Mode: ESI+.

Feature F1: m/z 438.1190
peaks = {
    296.0451: (100, "C11H16Cl2NO4+"),
    229.1545: (79, "C11H21N2O3+"),
    438.1190: (71, "C17H26Cl2N3O6+ (precursor)"),
    326.2069: 62,
    211.1444: (57, "C11H19N2O2+"),
    70.0651: (56, "C4H8N+"),
    298.0427: 35,
    367.0812: (29, "C14H21Cl2N2O5+ (C3H5NO lost)"),
    115.0866: (22, "C5H11N2O+"),
    86.0965: (22, "C5H12N+"),
    183.1493: (20, "C10H19N2O+"),
    143.0813: (18, "C6H11N2O2+"),
    278.0341: (16, "C11H14Cl2NO3+"),
    126.0549: (13, "C6H8NO2+"),
    98.0596: (13, "C5H8NO+"),
    369.0787: 12,
    420.1093: (12, "C17H24Cl2N3O5+ (H2O lost)"),
    297.0496: 11,
    152.0707: (11, "C8H10NO2+"),
    139.0389: (8, "C7H7O3+"),
    110.0238: (6, "C5H4NO2+"),
    104.0261: (5, "C4H7ClN+")
}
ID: Ion C17H26Cl2N3O6+, likely [M+H]+ of C17H25Cl2N3O6; structure open. Likely class: Carboxylic acids and derivatives. (p = 0.99). It comes off at 101 s.
Candidates for C17H25Cl2N3O6 [M+H]+, with the chance of each: 0.30 Bactobolin D, CC(N)C(=O)NC(C)C(=O)NC1C2CC(O)CC(O)=C2C(=O)OC1(C)C(Cl)Cl; 0.70 none of these

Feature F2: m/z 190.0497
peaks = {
    144.0443: (100, "C9H6NO+ (CH2O2 lost)"),
    162.0551: (62, "C9H8NO2+ (CO lost)"),
    190.0497: (59, "C10H8NO3+ (precursor)"),
    116.0495: (37, "C8H6N+ (C2H2O3 lost)"),
    172.0389: (20, "C10H6NO2+ (H2O lost)"),
    89.0387: (11, "C7H5+"),
    145.0473: 10,
    163.0590: 5
}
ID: Kynurenic acid, C10H7NO3, [M+H]+, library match (level 2). SMILES O=C(O)c1cc(O)c2ccccc2n1. Compound class: Organoheterocyclic compounds > Quinolines and derivatives. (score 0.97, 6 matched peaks). It comes off at 137 s.

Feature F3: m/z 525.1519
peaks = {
    525.1501: (100, "C20H31Cl2N4O8+ (precursor)"),
    115.0864: (72, "C5H11N2O+"),
    143.0813: (56, "C6H11N2O2+"),
    312.0394: (42, "C11H16Cl2NO5+"),
    263.1380: (36, "C14H19N2O3+"),
    383.0760: (33, "C14H21Cl2N2O6+"),
    116.0704: (23, "C5H10NO2+"),
    314.0367: (20, "C17H12Cl2N2+•"),
    120.0809: (18, "C8H10N+"),
    385.0751: 15,
    70.0648: (12, "C4H8N+"),
    294.0282: 11,
    314.1705: (9, "C14H24N3O5+"),
    217.1172: (9, "C9H17N2O4+"),
    214.1183: (7, "C9H16N3O3+"),
    365.0653: (7, "C14H19Cl2N2O5+"),
    322.0231: (6, "C12H14Cl2NO5+"),
    264.1417: 6,
    296.0256: 6,
    244.1280: (6, "C10H18N3O4+"),
    213.1223: (5, "C10H17N2O3+"),
    454.1138: (5, "C17H26Cl2N3O7+ (C3H5NO lost)")
}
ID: Ion C20H31Cl2N4O8+, likely [M+H]+ of C20H30Cl2N4O8; structure open. Likely class: Carboxylic acids and derivatives. (p = 0.93). It comes off at 155 s.
Candidates for C20H30Cl2N4O8 [M+H]+, with the chance of each: 0.48 CC(N)C(=O)NC(C)C(=O)NC(C)C(=O)NC1C2C(=C(O)CC(O)C2O)C(=O)OC1(C)C(Cl)Cl; 0.52 none of these

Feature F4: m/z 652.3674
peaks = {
    652.3640: (100, "C30H50N7O9+ (precursor)"),
    314.1704: (68, "C14H24N3O5+"),
    217.1178: (63, "C9H17N2O4+"),
    208.1075: (28, "C10H14N3O2+"),
    70.0653: (20, "C4H8N+"),
    322.1767: 20,
    291.1440: 15,
    339.2012: 12,
    86.0966: (12, "C5H12N+"),
    315.1735: 12,
    276.1707: (11, "C15H22N3O2+"),
    181.0967: (9, "C9H13N2O2+"),
    209.0912: (7, "C10H13N2O3+"),
    321.1915: 7,
    226.1189: (6, "C10H16N3O3+"),
    218.1202: 6,
    180.1129: (6, "C9H14N3O+"),
    195.1131: (5, "C10H15N2O2+"),
    126.0547: (5, "C6H8NO2+"),
    207.0988: (5, "C8H11N6O+"),
    634.3570: (5, "C30H48N7O8+ (H2O lost)"),
    183.1484: (4, "C10H19N2O+")
}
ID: Ion C30H50N7O9+, likely [M+H]+ of C30H49N7O9; structure open. Likely class: Polypeptides. (p = 0.95). It comes off at 172 s.
Candidates for C30H49N7O9 [M+H]+, with the chance of each: 0.16 CC(C)CC(NC(=O)C1CCCN1C(=O)C(N)CCC(N)=O)C(=O)N1CCCC1C(=O)N1CCCC1C(=O)NC(C(=O)O)C(C)O (in silico); 0.84 none of these

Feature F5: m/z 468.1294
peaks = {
    468.1300: (100, "C18H28Cl2N3O7+ (precursor)"),
    312.0402: (68, "C11H16Cl2NO5+"),
    383.0777: (62, "C14H21Cl2N2O6+ (C4H7NO lost)"),
    157.0970: (53, "C7H13N2O2+"),
    129.1023: (37, "C6H13N2O+"),
    314.0374: 22,
    294.0298: (19, "C11H14Cl2NO4+"),
    385.0745: 19,
    450.1213: 13,
    384.0805: 10,
    70.0650: (8, "C4H8N+"),
    313.0454: 7,
    296.0289: 7,
    276.0192: (5, "C11H12Cl2NO3+"),
    104.0266: (5, "C4H7ClN+"),
    365.0661: (5, "C14H19Cl2N2O5+"),
    158.0998: 5,
    322.0237: (4, "C12H14Cl2NO5+"),
    452.1194: 4,
    110.0719: (4, "C5H8N3+")
}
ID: Ion C18H28Cl2N3O7+, likely [M+H]+ of C18H27Cl2N3O7; structure open. Likely class: Carboxylic acids and derivatives. (p = 0.82). It comes off at 180 s.

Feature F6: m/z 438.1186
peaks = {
    296.0442: (100, "C11H16Cl2NO4+"),
    438.1181: (73, "C17H26Cl2N3O6+ (precursor)"),
    229.1538: (37, "C11H21N2O3+"),
    367.0811: (34, "C14H21Cl2N2O5+ (C3H5NO lost)"),
    298.0416: 32,
    326.2061: 31,
    211.1434: (24, "C11H19N2O2+"),
    70.0650: (23, "C4H8N+"),
    115.0862: (18, "C5H11N2O+"),
    143.0810: (17, "C6H11N2O2+"),
    278.0338: (13, "C11H14Cl2NO3+"),
    297.0476: 11,
    369.0787: 11,
    420.1082: (9, "C17H24Cl2N3O5+ (H2O lost)"),
    152.0701: (9, "C8H10NO2+"),
    86.0963: (8, "C5H12N+"),
    183.1487: (8, "C10H19N2O+"),
    139.0384: (7, "C7H7O3+"),
    98.0598: (5, "C5H8NO+"),
    104.0260: (5, "C4H7ClN+"),
    126.0547: (5, "C6H8NO2+"),
    306.0291: (5, "C12H14Cl2NO4+")
}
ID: Ion C17H26Cl2N3O6+, likely [M+H]+ of C17H25Cl2N3O6; structure open. Likely class: Carboxylic acids and derivatives. (p = 0.99). It comes off at 188 s.
Candidates for C17H25Cl2N3O6 [M+H]+, with the chance of each: 0.30 Bactobolin D, CC(N)C(=O)NC(C)C(=O)NC1C2CC(O)CC(O)=C2C(=O)OC1(C)C(Cl)Cl; 0.70 none of these

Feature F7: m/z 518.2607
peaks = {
    217.1179: (100, "C9H17N2O4+"),
    127.0862: (60, "C6H11N2O+"),
    518.2603: (58, "C25H36N5O7+ (precursor)"),
    70.0649: (49, "C4H8N+"),
    155.0812: (46, "C7H11N2O2+"),
    215.1390: (18, "C10H19N2O3+"),
    120.0805: (14, "C8H10N+"),
    302.1505: (10, "C16H20N3O3+"),
    218.1207: 8,
    229.1552: (8, "C11H21N2O3+"),
    516.2791: 7,
    364.1873: (7, "C18H26N3O5+"),
    128.0901: 5,
    284.1385: (4, "C16H18N3O2+"),
    216.1406: 4,
    199.1074: 4
}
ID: Ion C25H36N5O7+, likely [M+H]+ of C25H35N5O7; structure open. Likely class: Polypeptides. (p = 0.99). It comes off at 213 s.
Candidates for C25H35N5O7 [M+H]+, with the chance of each: 0.19 CC(O)C(NC(=O)C1CCCN1C(=O)C(Cc1ccccc1)NC(=O)C1CCCN1C(=O)CN)C(=O)O (in silico); 0.03 CC(O)C(NC(=O)C(Cc1ccccc1)NC(=O)C1CCCN1C(=O)CN)C(=O)N1CCCC1C(=O)O (in silico); 0.78 none of these

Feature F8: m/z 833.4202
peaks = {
    417.2127: 100,
    155.0811: (85, "C7H11N2O2+"),
    302.1496: (52, "C16H20N3O3+"),
    418.2158: 23,
    127.0863: (20, "C6H11N2O+"),
    120.0805: (18, "C8H10N+"),
    274.1547: (16, "C15H20N3O2+"),
    263.1387: (13, "C14H19N2O3+"),
    116.0704: (13, "C5H10NO2+"),
    303.1532: 10,
    156.0843: 7,
    833.4166: (4, "C42H57N8O10+ (precursor)"),
    70.0653: 3,
    419.2189: 3,
    275.1582: 3,
    360.1915: 2
}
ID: The ion is C42H57N8O10+. Likely class: Polypeptides. (p = 0.98). It comes off at 213 s.

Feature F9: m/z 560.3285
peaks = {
    560.3277: (100, "C25H46N5O9+ (precursor)"),
    86.0965: (98, "C5H12N+"),
    185.1646: (79, "C10H21N2O+"),
    213.1596: (39, "C11H21N2O2+"),
    348.1763: (39, "C14H26N3O7+"),
    132.1015: (30, "C6H14NO2+"),
    342.2023: (30, "C16H28N3O5+"),
    219.1337: (27, "C9H19N2O4+"),
    201.1229: (21, "C9H17N2O3+"),
    72.0808: (19, "C4H10N+"),
    229.1539: (16, "C11H21N2O3+"),
    429.2340: (14, "C19H33N4O7+"),
    70.0652: (14, "C4H8N+"),
    330.1656: (14, "C14H24N3O6+"),
    360.1920: 13,
    189.0866: (13, "C7H13N2O4+"),
    229.1181: (13, "C10H17N2O4+"),
    102.0552: (11, "C4H8NO2+"),
    171.0760: (10, "C7H11N2O3+"),
    126.0547: (10, "C6H8NO2+"),
    263.1390: (9, "C14H19N2O3+"),
    217.0818: (9, "C8H13N2O5+")
}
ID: Ion C25H46N5O9+, likely [M+H]+ of C25H45N5O9; structure open. (p = 0.99). It comes off at 217 s.

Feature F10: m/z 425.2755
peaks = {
    425.2757: (100, "C21H37N4O5+ (precursor)"),
    70.0651: (64, "C4H8N+"),
    169.1331: (50, "C9H17N2O+"),
    310.2122: (46, "C16H28N3O3+"),
    211.1435: (37, "C11H19N2O2+"),
    183.1488: (32, "C10H19N2O+"),
    116.0705: (30, "C5H10NO2+"),
    86.0964: (25, "C5H12N+"),
    72.0808: (17, "C4H10N+"),
    197.1279: (14, "C10H17N2O2+"),
    215.1391: (14, "C10H19N2O3+"),
    98.0597: (9, "C5H8NO+"),
    311.2164: 9,
    312.1918: (8, "C15H26N3O4+"),
    199.1443: (8, "C10H19N2O2+"),
    312.2272: (7, "C16H30N3O3+"),
    229.1547: (7, "C11H21N2O3+"),
    171.1489: (7, "C9H19N2O+"),
    170.1362: 5,
    126.0543: (5, "C6H8NO2+"),
    212.1439: 5,
    120.0801: (4, "C8H10N+")
}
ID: Ion C21H37N4O5+, likely [M+H]+ of C21H36N4O5; structure open. (p = 0.98). It comes off at 225 s.
Candidates for C21H36N4O5 [M+H]+, with the chance of each: 0.11 CC(C)CC(N)C(=O)N1CCCC1C(=O)NC(C(=O)N1CCCC1C(=O)O)C(C)C (in silico); 0.03 CCC(C)C(N)C(=O)N1CCCC1C(=O)NC(C(=O)N1CCCC1C(=O)O)C(C)C (in silico); 0.86 none of these

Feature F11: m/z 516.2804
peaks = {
    215.1386: (100, "C10H19N2O3+"),
    127.0865: (53, "C6H11N2O+"),
    516.2811: (43, "C26H38N5O6+ (precursor)"),
    155.0813: (38, "C7H11N2O2+"),
    70.0652: (36, "C4H8N+"),
    216.1418: 10,
    302.1497: (9, "C16H20N3O3+"),
    120.0806: (9, "C8H10N+"),
    362.2075: (6, "C19H28N3O4+"),
    284.1396: 4,
    128.0895: 3,
    217.1341: 2,
    156.0840: 2,
    169.1338: 2,
    399.2023: 2
}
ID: Ion C26H38N5O6+, likely [M+H]+ of C26H37N5O6; structure open. Likely class: Polypeptides. (p = 0.99). It comes off at 269 s.
Candidates for C26H37N5O6 [M+H]+, with the chance of each: 0.20 CC(C)C(NC(=O)C1CCCN1C(=O)C(Cc1ccccc1)NC(=O)C1CCCN1C(=O)CN)C(=O)O (in silico); 0.80 none of these

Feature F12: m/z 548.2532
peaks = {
    247.1111: 100,
    548.2535: (53, "C26H38N5O6S+ (precursor)"),
    127.0865: (47, "C6H11N2O+"),
    70.0652: (42, "C4H8N+"),
    155.0814: (41, "C7H11N2O2+"),
    248.1139: 10,
    120.0807: (10, "C8H10N+"),
    302.1503: 7,
    394.1798: (6, "C19H28N3O4S+"),
    284.1399: 5,
    249.1082: (4, "C9H17N2O6+"),
    128.0899: 3,
    156.0843: 3,
    217.1324: 2,
    399.2026: 2
}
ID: Ion C26H38N5O6S+, likely [M+H]+ of C26H37N5O6S; structure open. Likely class: Polypeptides. (p = 1.00). It comes off at 274 s.
Candidates for C26H37N5O6S [M+H]+, with the chance of each: 0.22 CSCCC(NC(=O)C1CCCN1C(=O)C(Cc1ccccc1)NC(=O)C1CCCN1C(=O)CN)C(=O)O (in silico); 0.78 none of these

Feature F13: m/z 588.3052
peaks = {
    229.1548: (100, "C11H21N2O3+"),
    70.0654: (33, "C4H8N+"),
    588.3038: (26, "C26H46N5O8S+ (precursor)"),
    86.0968: (16, "C5H12N+"),
    104.0531: (15, "C4H10NS+"),
    360.1950: 13,
    229.1181: (11, "C10H17N2O4+"),
    230.1581: 10,
    201.1228: (9, "C9H17N2O3+"),
    217.1335: (5, "C13H17N2O+"),
    183.1486: (5, "C10H19N2O+"),
    120.0812: (5, "C8H10N+"),
    116.0709: (5, "C5H10NO2+"),
    215.1382: (4, "C10H19N2O3+"),
    110.0722: 3,
    245.1274: 3,
    127.0869: 3,
    155.0835: 3,
    183.1141: 2,
    169.1332: 2,
    211.1446: 2
}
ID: Ion C26H46N5O8S+, likely [M+H]+ of C26H45N5O8S; structure open. (p = 0.96). It comes off at 296 s.

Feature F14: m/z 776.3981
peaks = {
    776.3975: (100, "C40H54N7O9+ (precursor)"),
    215.1390: (77, "C10H19N2O3+"),
    369.2126: 41,
    272.1602: (30, "C12H22N3O4+"),
    155.0811: (25, "C7H11N2O2+"),
    70.0653: (24, "C4H8N+"),
    233.1279: (23, "C13H17N2O2+"),
    120.0802: (19, "C8H10N+"),
    261.1237: (16, "C14H17N2O3+"),
    136.0764: (15, "C8H10NO+"),
    245.1279: (13, "C14H17N2O2+"),
    217.1325: (12, "C13H17N2O+"),
    197.1280: (9, "C10H17N2O2+"),
    229.1552: (8, "C11H21N2O3+"),
    370.2166: 8,
    254.1494: (8, "C12H20N3O3+"),
    270.1458: 7,
    216.1431: 7,
    127.0861: (7, "C6H11N2O+"),
    252.1339: (6, "C12H18N3O3+"),
    169.1340: (6, "C9H17N2O+"),
    211.1433: (5, "C11H19N2O2+")
}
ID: The ion is C40H54N7O9+. Likely class: Carboxylic acids and derivatives. (p = 0.98). It comes off at 308 s.

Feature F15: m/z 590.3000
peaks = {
    590.3000: (100, "C29H44N5O6S+ (precursor)"),
    215.1388: (93, "C10H19N2O3+"),
    70.0653: (49, "C4H8N+"),
    120.0806: (40, "C8H10N+"),
    104.0528: (36, "C4H10NS+"),
    376.1705: 16,
    217.1348: 16,
    201.1063: (15, "C9H17N2OS+"),
    245.1275: (9, "C14H17N2O2+"),
    216.1433: 9,
    229.1004: 9,
    362.2082: (8, "C19H28N3O4+"),
    181.0970: (7, "C9H13N2O2+"),
    183.1480: 6,
    328.1653: 6,
    211.1455: 5
}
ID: Ion C29H44N5O6S+, likely [M+H]+ of C29H43N5O6S; structure open. Likely class: Polypeptides. (p = 0.99). It comes off at 312 s.
Candidates for C29H43N5O6S [M+H]+, with the chance of each: 0.14 CSCCC(N)C(=O)N1CCCC1C(=O)NC(Cc1ccccc1)C(=O)N1CCCC1C(=O)NC(C(=O)O)C(C)C (in silico); 0.04 CSCCC(NC(=O)C1CCCN1C(=O)C(N)Cc1ccccc1)C(=O)N1CCCC1C(=O)NC(C(=O)O)C(C)C (in silico); 0.82 none of these

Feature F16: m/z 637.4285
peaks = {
    169.1332: (100, "C9H17N2O+"),
    312.1917: (88, "C15H26N3O4+"),
    637.4265: (78, "C32H57N6O7+ (precursor)"),
    197.1280: (73, "C10H17N2O2+"),
    185.1644: (57, "C10H21N2O+"),
    213.1592: (52, "C11H21N2O2+"),
    70.0650: (44, "C4H8N+"),
    211.1432: (36, "C11H19N2O2+"),
    116.0706: (35, "C5H10NO2+"),
    86.0965: (34, "C5H12N+"),
    201.1384: (27, "C13H17N2+"),
    183.1491: (19, "C10H19N2O+"),
    132.0807: (18, "C9H10N+"),
    229.1331: (15, "C14H17N2O+"),
    313.1939: 15,
    229.1532: 15,
    522.3634: (14, "C27H48N5O5+"),
    635.4115: 14,
    257.1288: (13, "C15H17N2O2+"),
    215.1385: (11, "C10H19N2O3+"),
    310.2128: (10, "C16H28N3O3+"),
    72.0807: (10, "C4H10N+")
}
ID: Ion C32H57N6O7+, likely [M+H]+ of C32H56N6O7; structure open. Likely class: Polypeptides. (p = 0.99). It comes off at 320 s.

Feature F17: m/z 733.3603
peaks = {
    217.1329: (100, "C13H17N2O+"),
    733.3570: (98, "C35H53N6O9S+ (precursor)"),
    243.1331: (61, "C11H19N2O4+"),
    245.1277: (58, "C14H17N2O2+"),
    360.1915: 47,
    215.1387: (29, "C10H19N2O3+"),
    70.0652: (28, "C4H8N+"),
    263.1385: (24, "C14H19N2O3+"),
    116.0706: (24, "C5H10NO2+"),
    86.0966: (18, "C5H12N+"),
    120.0805: (18, "C8H10N+"),
    218.1362: 15,
    229.1549: (12, "C11H21N2O3+"),
    376.1684: 11,
    229.0992: 10,
    104.0523: (9, "C4H10NS+"),
    246.1306: 9,
    244.1353: 8,
    361.1942: 8,
    618.2945: 7,
    183.1488: (5, "C10H19N2O+"),
    491.2321: 5
}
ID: Ion C35H53N6O9S+, likely [M+H]+ of C35H52N6O9S; structure open. Likely class: Polypeptides. (p = 0.90). It comes off at 344 s.

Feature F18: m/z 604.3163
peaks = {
    604.3159: (100, "C30H46N5O6S+ (precursor)"),
    229.1546: (91, "C11H21N2O3+"),
    70.0653: (82, "C4H8N+"),
    217.1335: (50, "C13H17N2O+"),
    120.0806: (42, "C8H10N+"),
    104.0533: (39, "C4H10NS+"),
    230.1130: (23, "C9H16N3O4+"),
    116.0708: (21, "C5H10NO2+"),
    360.1909: 20,
    245.1285: (16, "C14H17N2O2+"),
    201.1052: (16, "C9H17N2OS+"),
    376.1674: (15, "C19H26N3O3S+"),
    229.1002: 14,
    167.0818: (12, "C8H11N2O2+"),
    218.1365: 10,
    361.1968: 10,
    602.2639: 9,
    230.1569: 8,
    326.2066: (8, "C16H28N3O4+"),
    487.2003: (8, "C24H31N4O5S+"),
    376.2246: 7,
    263.1390: (7, "C14H19N2O3+")
}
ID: Ion C30H46N5O6S+, likely [M+H]+ of C30H45N5O6S; structure open. (p = 0.92). It comes off at 363 s.

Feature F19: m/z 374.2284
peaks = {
    147.0764: (100, "C5H11N2O3+"),
    228.1595: (98, "C12H22NO3+"),
    153.1277: (34, "C10H17O+"),
    299.1973: (26, "C15H27N2O4+ (C2H5NO2 lost)"),
    101.0711: (22, "C4H9N2O+"),
    129.0657: (14, "C5H9N2O2+"),
    182.1547: (14, "C11H20NO+"),
    116.0709: (13, "C5H10NO2+"),
    229.1623: 12,
    200.1651: (11, "C11H22NO2+"),
    135.1168: (9, "C10H15+"),
    70.0654: (9, "C4H8N+"),
    355.1412: 6,
    86.0968: (5, "C5H12N+"),
    198.0667: (5, "C11H8N3O+"),
    204.0984: (5, "C7H14N3O4+"),
    148.0795: 5,
    136.0753: (5, "C8H10NO+"),
    210.1489: (5, "C12H20NO2+"),
    300.2008: 4,
    214.0614: 4,
    233.1284: 4
}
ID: Ion C17H32N3O6+, likely [M+H]+ of C17H31N3O6; structure open. (p = 0.99). It comes off at 376 s.
Candidates for C17H31N3O6 [M+H]+, with the chance of each: 0.18 CCCCCCCC(O)CC(=O)NCC(=O)NC(C)C(=O)NCC(=O)O (in silico); 0.82 none of these

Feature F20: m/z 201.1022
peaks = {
    201.1019: (100, "C12H13N2O+ (precursor)"),
    159.0915: (31, "C10H11N2+ (C2H2O lost)"),
    144.0682: (18, "C9H8N2+•"),
    156.1749: 11,
    142.0648: (8, "C10H8N+ (C2H5NO lost)"),
    115.0547: (7, "C9H7+ (C3H6N2O lost)"),
    160.0942: 5
}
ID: Ion C12H13N2O+, likely [M+H]+ of C12H12N2O; structure open. (p = 0.95). It comes off at 379 s.
Candidates for C12H12N2O [M+H]+, with the chance of each: 0.41 N-(6-methylquinolin-8-yl)acetamide, CC(=O)Nc1cc(C)cc2cccnc12; 0.59 none of these

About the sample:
Sample origin: Burkholderia
Mass spectrometer: impact
This injection: medium: LB; strain: Burkholderia multivorans CF-1; extract: solid-phase extraction; time: 24 h
Study: Burkholderia trimethoprim LB
